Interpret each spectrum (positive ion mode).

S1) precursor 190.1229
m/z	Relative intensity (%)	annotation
190.1231	100	precursor
148.0759	3	C9H10NO+ (loss of C3H6)
145.1014	3	C11H13+ (loss of CH3NO)
131.0855	2	C10H11+ (loss of C2H5NO)
131.0495	11	C9H7O+ (loss of C3H9N)
105.9631	4
105.0701	2	C8H9+ (loss of C4H7NO)
91.0542	4	C7H7+ (loss of C5H9NO)
73.0284	2
59.0498	2	C3H7O+
What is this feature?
Composition C12H16NO+; not identified further. Eluted at 3.9 min.

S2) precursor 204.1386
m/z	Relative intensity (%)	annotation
204.1385	100	precursor
169.0862	15
162.1280	7	C11H16N+ (loss of C2H2O)
127.0757	3
123.0804	5	C8H11O+ (loss of C5H7N)
109.0652	19	C7H9O+ (loss of C6H9N)
105.0701	5	C8H9+ (loss of C5H9NO)
91.0545	5	C7H7+
87.0441	19
72.0811	32	C4H10N+
Identity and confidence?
Composition C13H18NO+; not identified further. Eluted at 3.9 min.

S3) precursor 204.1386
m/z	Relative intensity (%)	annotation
204.1385	100	precursor
169.0861	17
162.1275	5	C11H16N+ (loss of C2H2O)
141.0913	6
131.0857	6	C10H11+ (loss of C3H7NO)
123.0806	9	C8H11O+ (loss of C5H7N)
109.0651	28	C7H9O+ (loss of C6H9N)
105.0699	12	C8H9+ (loss of C5H9NO)
91.0542	6	C7H7+
83.0494	16	C5H7O+
What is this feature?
Composition C13H18NO+; not identified further. Eluted at 4.1 min.

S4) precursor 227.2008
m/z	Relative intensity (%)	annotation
191.1796	41	C14H23+ (loss of 2 H2O)
151.1488	48	C11H19+ (loss of C3H8O2)
149.1331	38	C11H17+ (loss of C3H10O2)
135.1173	38
123.1171	100	C9H15+
123.0808	41	C8H11O+
121.1017	70	C9H13+
109.1013	49	C8H13+
95.0858	55	C7H11+
90.9767	39
Best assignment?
C14H27O2+; most likely C14H26O2 as [M+H]+. No structure assigned. Eluted at 5.3 min.

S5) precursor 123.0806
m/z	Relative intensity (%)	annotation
123.0807	100	precursor
82.9651	1
81.0702	2	C6H9+ (loss of C2H2O)
79.0182	2	C5H3O+ (loss of C3H8)
67.0548	2	C5H7+ (loss of C3H4O)
Which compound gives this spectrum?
C8H11O+; most likely C8H10O as [M+H]+. No structure assigned. Eluted at 6.6 min.
Candidates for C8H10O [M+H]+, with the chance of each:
4-Methylbenzyl alcohol, Cc1ccc(CO)cc1 0.27
Benzyl methyl ether, COCc1ccccc1 0.09
2-Methylbenzyl alcohol, Cc1ccccc1CO 0.07
other 0.57

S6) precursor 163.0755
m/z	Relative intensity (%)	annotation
163.0755	32	precursor
150.1596	3
145.1031	3
116.0708	14
105.0337	100	C7H5O+ (loss of C3H6O)
73.0286	3
What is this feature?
Composition C10H11O2+; not identified further. Eluted at 4.9 min.
Candidates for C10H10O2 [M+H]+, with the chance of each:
Benzoylacetone, CC(=O)CC(=O)c1ccccc1 0.48
Allyl benzoate, C=CCOC(=O)c1ccccc1 0.10
other 0.42

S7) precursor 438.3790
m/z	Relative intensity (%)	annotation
239.1492	19	C10H23O6+
195.1232	5	C8H19O5+
177.1126	7
151.0970	6	C6H15O4+
133.0862	74
90.0633	3
89.0598	100
Which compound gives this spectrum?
C23H52NO6+; most likely C23H48O6 as [M+NH4]+. No structure assigned. Likely class: Organooxygen compounds. Eluted at 6.7 min.
Candidates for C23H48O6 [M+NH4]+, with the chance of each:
2-[2-[2-[2-(2-tridecoxyethoxy)ethoxy]ethoxy]ethoxy]ethanol, CCCCCCCCCCCCCOCCOCCOCCOCCOCCO 0.13
CCCCCCCCCCCC(C)OCCOCCOCCOCCOCCO (in silico) 0.08
CCCCCCCC(CCCCC)OCCOCCOCCOCCOCCO 0.03
other 0.76

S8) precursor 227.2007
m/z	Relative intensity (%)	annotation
191.1799	43	C14H23+ (loss of 2 H2O)
151.1484	85	C11H19+ (loss of C3H8O2)
149.1328	49	C11H17+ (loss of C3H10O2)
135.1172	48
123.1171	47	C9H15+
121.1014	58	C9H13+
109.1014	98	C8H13+
95.0857	100	C7H11+
83.0858	39	C6H11+
69.0703	73	C5H9+
Which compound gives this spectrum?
C14H27O2+; most likely C14H26O2 as [M+H]+. No structure assigned. Eluted at 5.1 min.

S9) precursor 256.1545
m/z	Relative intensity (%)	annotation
164.0790	6
163.0755	100	C10H11O2+ (loss of C3H11NO2)
137.0966	6	C9H13O+
123.0807	3
105.0336	41	C7H5O+
59.0497	6	C3H7O+
Which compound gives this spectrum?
C13H22NO4+; most likely C13H18O4 as [M+NH4]+. No structure assigned. Likely class: Benzene and substituted derivatives. Eluted at 3.9 min.
Candidates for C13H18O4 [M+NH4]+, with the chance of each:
1-(2-hydroxypropoxy)propan-2-yl benzoate, CC(O)COCC(C)OC(=O)c1ccccc1 0.13
1-(1-hydroxypropan-2-yloxy)propan-2-yl benzoate, CC(CO)OCC(C)OC(=O)c1ccccc1 0.10
2-(2-hydroxypropoxy)propyl benzoate, CC(O)COC(C)COC(=O)c1ccccc1 0.04
2-(1-hydroxypropan-2-yloxy)propyl benzoate, CC(CO)OC(C)COC(=O)c1ccccc1 0.03
other 0.70

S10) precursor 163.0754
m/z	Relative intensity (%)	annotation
163.0754	40	precursor
116.0711	13
106.0371	3
105.0337	100	C7H5O+ (loss of C3H6O)
89.0599	3
Annotation?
Composition C10H11O2+; not identified further. Eluted at 4.2 min.
Candidates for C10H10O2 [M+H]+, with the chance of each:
Benzoylacetone, CC(=O)CC(=O)c1ccccc1 0.48
Allyl benzoate, C=CCOC(=O)c1ccccc1 0.10
other 0.42

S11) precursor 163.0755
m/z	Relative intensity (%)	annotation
163.0755	34	precursor
145.1019	5
122.0967	5
116.0710	11
106.0370	3
105.0338	100	C7H5O+ (loss of C3H6O)
94.0654	4
Identity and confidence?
Composition C10H11O2+; not identified further. Possibly formed in the source. Eluted at 3.9 min.

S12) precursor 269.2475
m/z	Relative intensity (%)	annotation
163.1483	29
149.1329	26
137.1328	36	C10H17+
123.1170	69	C9H15+
109.1015	100	C8H13+
107.0856	23	C8H11+
95.0856	39	C7H11+
83.0856	33	C6H11+
81.0700	28	C6H9+
69.0702	66	C5H9+
What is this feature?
Level 3: related to FA 16:1, with +CH2 (+14.0157 Da). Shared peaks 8, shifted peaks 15. Formula C17H32O2, [M+H]+. Suggests one more CH2 (methylated form or homolog). The scaffold is a hypothesis. Eluted at 6.0 min.

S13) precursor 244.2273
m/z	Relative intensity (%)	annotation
227.2018	20	C14H27O2+ (loss of NH3)
191.1800	100	C14H23+ (loss of 2 H2O + NH3)
151.1483	90	C11H19+ (loss of C3H11NO2)
149.1329	47	C11H17+ (loss of C3H13NO2)
135.1172	41
123.1170	41	C9H15+
121.1016	48	C9H13+
109.1015	48	C8H13+
95.0858	61	C7H11+
69.0703	32	C5H9+
Best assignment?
Composition C14H30NO2+; not identified further. Eluted at 5.1 min.

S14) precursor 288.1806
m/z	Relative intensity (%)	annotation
186.0912	9	C12H12NO+
179.1070	100	C11H15O2+
123.0805	10	C8H11O+
115.0755	18	C6H11O2+
111.0806	12	C7H11O+
99.0441	20	C5H7O2+
97.0649	29	C6H9O+
95.0857	9	C7H11+
85.0286	12	C4H5O2+
57.0340	19	C3H5O+
Which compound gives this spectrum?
C14H26NO5+; most likely C14H22O5 as [M+NH4]+. No structure assigned. Eluted at 4.0 min.

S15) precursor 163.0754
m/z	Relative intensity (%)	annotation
163.0754	42	precursor
140.0309	3
116.0708	14
110.9454	4
107.0868	5	C8H11+ (loss of C2O2)
105.0337	100	C7H5O+ (loss of C3H6O)
91.9420	4
89.0599	4
73.0287	5	C3H5O2+ (loss of C7H6)
57.0706	3
What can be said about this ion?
Composition C10H11O2+; not identified further. Eluted at 4.4 min.
Candidates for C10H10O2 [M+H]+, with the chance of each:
Benzoylacetone, CC(=O)CC(=O)c1ccccc1 0.48
Allyl benzoate, C=CCOC(=O)c1ccccc1 0.10
other 0.42

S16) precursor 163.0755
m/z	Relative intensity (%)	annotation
163.0756	33	precursor
121.1015	4
116.0708	15
106.0381	3
105.0698	3
105.0338	100	C7H5O+ (loss of C3H6O)
89.0599	5
57.0703	3
Annotation?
Composition C10H11O2+; not identified further. Eluted at 4.5 min.
Candidates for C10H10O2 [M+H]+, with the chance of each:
Benzoylacetone, CC(=O)CC(=O)c1ccccc1 0.48
Allyl benzoate, C=CCOC(=O)c1ccccc1 0.10
other 0.42

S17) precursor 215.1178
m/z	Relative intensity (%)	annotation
215.1180	100	precursor
151.1482	3
123.0808	5	C8H11O+ (loss of C5H4N2)
118.0655	7	C8H8N+ (loss of C5H7NO)
109.1013	4
105.0699	2	C8H9+
97.0651	5	C6H9O+
95.0854	3	C7H11+
91.0541	4	C7H7+
70.0653	2	C4H8N+
Best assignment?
C13H15N2O+; most likely C13H14N2O as [M+H]+. No structure assigned. Eluted at 4.2 min.
Candidates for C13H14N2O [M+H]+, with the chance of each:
4-benzylidene-2-propan-2-yl-1H-imidazol-5-one, CC(C)C1=NC(=Cc2ccccc2)C(=O)N1 0.17
4-benzylidene-2-propyl-1H-imidazol-5-one, CCCC1=NC(=Cc2ccccc2)C(=O)N1 0.06
other 0.77

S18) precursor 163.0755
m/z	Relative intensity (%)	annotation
163.0756	41	precursor
117.9162	3
116.0710	16
105.0337	100	C7H5O+ (loss of C3H6O)
91.0541	3
Identity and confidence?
C10H11O2+; most likely C10H10O2 as [M+H]+. No structure assigned. Eluted at 4.7 min.
Candidates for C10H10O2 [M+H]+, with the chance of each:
Allyl benzoate, C=CCOC(=O)c1ccccc1 0.29
1-hexa-1,3,5-triynoxybutan-2-ol, C#CC#CC#COCC(O)CC 0.16
Benzoylacetone, CC(=O)CC(=O)c1ccccc1 0.14
other 0.41

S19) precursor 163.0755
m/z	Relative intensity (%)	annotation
163.0755	39	precursor
116.0710	16
105.0337	100	C7H5O+ (loss of C3H6O)
89.0597	4
What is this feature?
Composition C10H11O2+; not identified further. Eluted at 5.0 min.
Candidates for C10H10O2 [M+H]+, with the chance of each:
Benzoylacetone, CC(=O)CC(=O)c1ccccc1 0.48
Allyl benzoate, C=CCOC(=O)c1ccccc1 0.10
other 0.42

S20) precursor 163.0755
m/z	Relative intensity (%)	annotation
163.0755	33	precursor
106.0370	16
105.0337	100	C7H5O+ (loss of C3H6O)
What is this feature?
Composition C10H11O2+; not identified further. Possibly formed in the source. Eluted at 3.9 min.

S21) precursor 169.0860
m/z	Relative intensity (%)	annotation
169.0866	32	precursor
151.0756	10	C9H11O2+ (loss of H2O)
146.0299	9
128.0195	9
127.0756	24	C7H11O2+ (loss of C2H2O)
123.1167	9
123.0807	52	C8H11O+ (loss of CH2O2)
111.0444	37	C6H7O2+ (loss of C3H6O)
109.0651	100	C7H9O+ (loss of C2H4O2)
81.0701	33	C6H9+ (loss of C3H4O3)
What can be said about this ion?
C9H13O3+; most likely C9H12O3 as [M+H]+. No structure assigned. Eluted at 4.2 min.
Candidates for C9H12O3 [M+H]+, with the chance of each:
3,5-dimethyl-5-(2-oxopropyl)furan-2-one, CC(=O)CC1(C)C=C(C)C(=O)O1 0.10
3-methyl-2-(3-oxobutyl)-2H-furan-5-one, CC(=O)CCC1OC(=O)C=C1C 0.08
CC(=O)CC1(C)OC(C)=CC1=O (in silico) 0.04
other 0.78

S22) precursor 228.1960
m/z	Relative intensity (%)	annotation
193.1591	20	C13H21O+ (loss of H2O + NH3)
175.1485	61	C13H19+ (loss of 2 H2O + NH3)
133.1016	30	C10H13+ (loss of C3H13NO2)
109.1014	70	C8H13+
97.1013	37	C7H13+
95.0857	100	C7H11+
83.0858	41	C6H11+
81.0703	45	C6H9+
69.0702	31	C5H9+
67.0546	24	C5H7+
Which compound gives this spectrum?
Composition C13H26NO2+; not identified further. Likely class: Fatty Acyls. Eluted at 4.3 min.

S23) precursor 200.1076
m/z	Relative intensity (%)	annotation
200.1070	65	precursor
158.0962	5	C11H12N+ (loss of C2H2O)
133.0645	5	C9H9O+ (loss of C4H5N)
130.9666	4
128.9508	4
123.0803	6	C8H11O+ (loss of C5H3N)
106.0733	5
105.0701	100	C8H9+ (loss of C5H5NO)
96.0441	3
91.0543	38	C7H7+
Annotation?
Composition C13H14NO+; not identified further. Eluted at 4.1 min.

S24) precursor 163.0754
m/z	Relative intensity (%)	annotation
163.0755	31	precursor
106.0370	14
105.0337	100	C7H5O+ (loss of C3H6O)
Best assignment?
Composition C10H11O2+; not identified further. Possibly formed in the source. Eluted at 4.0 min.

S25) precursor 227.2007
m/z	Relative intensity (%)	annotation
151.1485	100	C11H19+ (loss of C3H8O2)
149.1328	62	C11H17+ (loss of C3H10O2)
135.1172	42
123.1171	42	C9H15+
121.1015	71	C9H13+
109.1014	93	C8H13+
107.0858	42	C8H11+
95.0857	99	C7H11+
83.0858	48	C6H11+
69.0703	48	C5H9+
Annotation?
C14H27O2+; most likely C14H26O2 as [M+H]+. No structure assigned. Eluted at 5.1 min.

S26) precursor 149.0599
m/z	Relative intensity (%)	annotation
149.0600	100	precursor
121.0288	11	C7H5O2+ (loss of C2H4)
105.0338	53	C7H5O+ (loss of C2H4O)
104.9695	4
75.0437	3
What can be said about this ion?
C9H9O2+; most likely C9H8O2 as [M+H]+. No structure assigned. Eluted at 4.6 min.
Candidates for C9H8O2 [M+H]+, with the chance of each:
Vinyl benzoate, C=COC(=O)c1ccccc1 0.30
3,4-dihydro-2H-benzo[b][1,4]dioxepine, C1=C=CC2=C(C=1)OCCCO2 0.09
other 0.61

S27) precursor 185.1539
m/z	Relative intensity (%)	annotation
167.1432	16	C11H19O+ (loss of H2O)
149.1329	12	C11H17+ (loss of 2 H2O)
127.1121	6	C8H15O+ (loss of C3H6O)
123.1172	100	C9H15+ (loss of C2H6O2)
109.1015	13	C8H13+ (loss of C3H8O2)
107.0856	12	C8H11+ (loss of C3H10O2)
85.0650	23	C5H9O+
84.9597	8
83.0858	10	C6H11+
69.0704	12	C5H9+
What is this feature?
C11H21O2+; most likely C11H20O2 as [M+H]+. No structure assigned. Eluted at 3.9 min.
Candidates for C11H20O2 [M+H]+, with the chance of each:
undecane-2,9-dione, CCC(=O)CCCCCCC(C)=O 0.10
CCC(=O)C1(C)CC(O)CC1(C)C 0.04
other 0.86

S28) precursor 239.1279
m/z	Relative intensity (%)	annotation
164.0802	4
163.0755	75	C10H11O2+ (loss of C3H8O2)
105.0337	100	C7H5O+
59.0497	86	C3H7O+
57.0340	5	C3H5O+
Identity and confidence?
C13H19O4+; most likely C13H18O4 as [M+H]+. No structure assigned. Eluted at 4.0 min.
Candidates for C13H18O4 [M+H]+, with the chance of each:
2-[2-(2-methoxyethoxy)ethoxy]-1-phenylethanone, COCCOCCOCC(=O)c1ccccc1 0.14
1-(2-hydroxypropoxy)propan-2-yl benzoate, CC(O)COCC(C)OC(=O)c1ccccc1 0.09
other 0.77

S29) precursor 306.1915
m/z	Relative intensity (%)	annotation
169.0867	9
141.0913	23	C8H13O2+
123.0809	13	C8H11O+
115.0756	13	C6H11O2+
113.0599	30	C6H9O2+
111.0808	8	C7H11O+
107.9673	13
99.0442	100	C5H7O2+
97.0652	44	C6H9O+
67.0548	11	C5H7+
Best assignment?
Composition C14H28NO6+; not identified further. Eluted at 4.3 min.

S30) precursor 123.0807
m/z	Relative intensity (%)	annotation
123.0807	100	precursor
101.0263	1
99.8873	1
98.9678	2
95.0860	2	C7H11+ (loss of CO)
88.0238	2
81.0703	2	C6H9+ (loss of C2H2O)
79.0179	2	C5H3O+ (loss of C3H8)
What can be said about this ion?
Composition C8H11O+; not identified further. Eluted at 6.5 min.

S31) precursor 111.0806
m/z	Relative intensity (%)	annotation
111.0806	100	precursor
93.0699	23	C7H9+ (loss of H2O)
91.0543	8
87.0042	10
83.0603	6
83.0492	7	C5H7O+ (loss of C2H4)
69.0451	7
68.9827	6
55.0547	13	C4H7+ (loss of C3H4O)
55.0187	5	C3H3O+ (loss of C4H8)
Best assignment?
Composition C7H11O+; not identified further. Eluted at 3.9 min.

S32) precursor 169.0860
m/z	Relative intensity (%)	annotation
169.0868	22	precursor
128.0194	9
127.0757	25	C7H11O2+ (loss of C2H2O)
123.1170	13
123.0807	47	C8H11O+ (loss of CH2O2)
111.0443	36	C6H7O2+ (loss of C3H6O)
109.0650	100	C7H9O+ (loss of C2H4O2)
95.0858	10	C7H11+ (loss of C2H2O3)
81.0701	45	C6H9+ (loss of C3H4O3)
69.0701	8	C5H9+
Annotation?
Composition C9H13O3+; not identified further. Eluted at 4.0 min.

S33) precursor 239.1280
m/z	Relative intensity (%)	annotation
164.0790	20
163.0756	65	C10H11O2+ (loss of C3H8O2)
123.0808	3
106.0370	18
105.0337	100	C7H5O+
59.0497	10	C3H7O+
What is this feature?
C13H19O4+; most likely C13H18O4 as [M+H]+. No structure assigned. Eluted at 4.0 min.
Candidates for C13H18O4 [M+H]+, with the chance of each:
2-[2-(2-methoxyethoxy)ethoxy]-1-phenylethanone, COCCOCCOCC(=O)c1ccccc1 0.14
1-(2-hydroxypropoxy)propan-2-yl benzoate, CC(O)COCC(C)OC(=O)c1ccccc1 0.09
other 0.77

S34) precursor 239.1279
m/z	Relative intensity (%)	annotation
164.0790	20
163.0756	68	C10H11O2+ (loss of C3H8O2)
123.0808	5	C8H11O+
106.0371	19
105.0337	100	C7H5O+
60.0530	7
59.0497	93	C3H7O+
57.0340	5	C3H5O+
What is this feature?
C13H19O4+; most likely C13H18O4 as [M+H]+. No structure assigned. Likely class: Benzene and substituted derivatives. Eluted at 4.0 min.
Candidates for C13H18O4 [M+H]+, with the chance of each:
1-(1-hydroxypropan-2-yloxy)propan-2-yl benzoate, CC(CO)OCC(C)OC(=O)c1ccccc1 0.05
3-(3-hydroxypropoxy)propyl benzoate, O=C(OCCCOCCCO)c1ccccc1 0.04
1-(2-hydroxypropoxy)propan-2-yl benzoate, CC(O)COCC(C)OC(=O)c1ccccc1 0.03
other 0.88

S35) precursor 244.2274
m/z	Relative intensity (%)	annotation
227.2010	40	C14H27O2+ (loss of NH3)
191.1799	100	C14H23+ (loss of 2 H2O + NH3)
151.1485	81	C11H19+ (loss of C3H11NO2)
149.1327	27	C11H17+ (loss of C3H13NO2)
135.1172	37
123.1171	76	C9H15+
121.1015	41	C9H13+
109.1014	26	C8H13+
95.0856	36	C7H11+
69.0702	34	C5H9+
Identity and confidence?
Composition C14H30NO2+; not identified further. Eluted at 5.2 min.

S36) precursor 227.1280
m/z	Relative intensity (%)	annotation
209.1541	67
191.1077	17	C12H15O2+ (loss of 2 H2O)
169.0862	50	C9H13O3+ (loss of C3H6O)
163.1115	18	C11H15O+ (loss of CH2O2 + H2O)
149.0964	41	C10H13O+ (loss of C2H6O3)
135.0810	20	C9H11O+ (loss of C3H8O3)
123.0807	100	C8H11O+
121.1016	34	C9H13+
113.0600	12	C6H9O2+
109.0650	41	C7H9O+
Identity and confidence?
C12H19O4+; most likely C12H18O4 as [M+H]+. No structure assigned. Eluted at 3.9 min.

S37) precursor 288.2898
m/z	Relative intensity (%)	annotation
288.2896	100	precursor
179.1072	6
123.0805	5
116.0706	10
113.0596	7
111.0804	5	C7H11O+
106.0864	31
99.0440	6
97.0648	8	C6H9O+
88.0757	10
What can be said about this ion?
Composition C17H38NO2+; not identified further. Likely class: Fatty Acyls. Eluted at 4.6 min.

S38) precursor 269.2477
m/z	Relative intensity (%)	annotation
149.1329	49
137.1329	28	C10H17+
135.1172	28	C10H15+
127.1120	31	C8H15O+
123.1171	69	C9H15+
109.1014	93	C8H13+
97.1014	28	C7H13+
95.0857	50	C7H11+
83.0858	30	C6H11+
69.0703	100	C5H9+
Which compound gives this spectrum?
Level 3: related to FA 16:1, with +CH2 (+14.0157 Da). 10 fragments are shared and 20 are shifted. So [M+H]+ of C17H32O2. Most simply one more CH2 (methylated form or homolog), position undetermined. The formula is firmer than the structure. Eluted at 6.2 min.

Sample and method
Species: Homo sapiens
Acquired on: Q Exactive
Study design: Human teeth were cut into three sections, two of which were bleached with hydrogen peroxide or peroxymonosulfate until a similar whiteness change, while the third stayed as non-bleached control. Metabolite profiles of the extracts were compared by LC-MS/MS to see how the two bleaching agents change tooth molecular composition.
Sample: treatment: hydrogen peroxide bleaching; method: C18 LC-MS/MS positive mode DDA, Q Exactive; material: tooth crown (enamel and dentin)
Title: phase 3 300 human teeth samples
Keywords: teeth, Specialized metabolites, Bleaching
